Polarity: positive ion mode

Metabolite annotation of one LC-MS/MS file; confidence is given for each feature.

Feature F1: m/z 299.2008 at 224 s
**dominant [>50%]** 299.2002 [C20H27O2+ (precursor)]
**minor [5-20%]** 145.1009 [C11H13+]
**trace [<5%]** 91.0526,129.0690 [C10H9+],131.0814,147.1145,157.0996,253.1953 [C19H25+ (loss of CH2O2)],284.1742,297.1125
What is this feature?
Ion formula C20H27O2+; adduct and structure open. (p = 0.96)

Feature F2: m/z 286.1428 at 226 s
**dominant [>50%]** 201.0550 [C12H9O3+ from *C(=O)C=CC=Cc1ccc2c(c1)OCO2],286.1456 [C17H20NO3+ (precursor)]
**major [20-50%]** 115.0521,135.0436 [C8H7O2+],143.0489 [C10H7O+]
**minor [5-20%]** 112.0771,116.0581,159.0458,171.0429 [C11H7O2+],173.0632
Which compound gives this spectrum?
[M+H]+ of Piperine (C17H19NO3); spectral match. O=C(C=CC=Cc1ccc2c(c1)OCO2)N1CCCCC1. (Alkaloids and derivatives)

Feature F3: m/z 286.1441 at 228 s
**dominant [>50%]** 286.1443 [C17H20NO3+ (precursor)]
**major [20-50%]** 201.0539 [C12H9O3+ from *C(=O)C=CC=Cc1ccc2c(c1)OCO2]
**trace [<5%]** 115.0535 [C9H7+],135.0444 [C8H7O2+],143.0487 [C10H7O+],159.0443 [C10H7O2+],171.0409,173.0580,202.0590
Annotation?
Putatively Piperine (C17H19NO3, [M+H]+): O=C(C=CC=Cc1ccc2c(c1)OCO2)N1CCCCC1. Compound class: Alkaloids and derivatives.

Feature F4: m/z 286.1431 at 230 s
**dominant [>50%]** 201.0548 [C12H9O3+ (loss of C5H11N)],286.1429 [C17H20NO3+ (precursor)]
**major [20-50%]** 115.0545 [C9H7+],143.0488 [C10H7O+],171.0431 [C11H7O2+]
**minor [5-20%]** 112.0740,135.0424,202.0556
**trace [<5%]** 150.0900,159.0434 [C10H7O2+]
Annotation?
Ion formula C17H20NO3+; adduct and structure open. Likely class: Benzodioxoles. (p = 1.00)

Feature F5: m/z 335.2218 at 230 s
**dominant [>50%]** 201.1633 [C15H21+]
**major [20-50%]** 247.1682 [C16H23O2+ (loss of C4H8O2)],271.2076
**minor [5-20%]** 89.0599,199.1505,202.1715,272.2129,287.2006 [C19H27O2+ (loss of CH4O2)],317.2112 [C20H29O3+ (loss of H2O)],335.2207
Identity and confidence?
Ion C20H31O4+, likely [M+H]+ of C20H30O4; structure open. (p = 0.87)

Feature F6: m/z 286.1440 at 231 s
**dominant [>50%]** 201.0544 [C12H9O3+ (loss of C5H11N)],286.1453 [C17H20NO3+ (precursor)]
**major [20-50%]** 115.0544 [C9H7+],143.0485 [C10H7O+]
**minor [5-20%]** 112.0750 [C6H10NO+],123.0806,135.0436 [C8H7O2+],159.0413,171.0436 [C11H7O2+],202.0533
Which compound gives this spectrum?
[M+H]+ of C17H19NO3. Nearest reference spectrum Piperine, O=C(C=CC=Cc1ccc2c(c1)OCO2)N1CCCCC1; the fit is partial, so an isomer is as likely. Compound class: Alkaloids and derivatives.

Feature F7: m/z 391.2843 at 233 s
**dominant [>50%]** 309.2577 [C23H33+ (loss of CH6O4)],355.2638 [C24H35O2+ (loss of 2 H2O)],373.2748 [C24H37O3+ (loss of H2O)]
**major [20-50%]** 356.2676
**minor [5-20%]** 145.1006 [C11H13+],215.1786 [C16H23+],310.2608,327.2652,337.2521 [C24H33O+ (loss of 3 H2O)],374.2762
What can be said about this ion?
Putatively 12-Ketolithocholic acid (C24H38O4, [M+H]+): CC(CCC(=O)O)C1CCC2C3CCC4CC(O)CCC4(C)C3CC(=O)C12C. Compound class: Steroids and steroid derivatives.

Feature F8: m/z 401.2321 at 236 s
**dominant [>50%]** 327.2332 [C22H31O2+ (loss of C2H2O3)],373.2353 [C23H33O4+ (loss of CO)]
**major [20-50%]** 281.2280 [C21H29+],286.2040,355.2312
**minor [5-20%]** 173.1325 [C13H17+],287.2052,291.2109 [C22H27+],309.2182,337.2148 [C23H29O2+ (loss of CH2O2 + H2O)]
Which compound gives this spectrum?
Ion formula C24H33O5+; adduct and structure open. (p = 0.92)
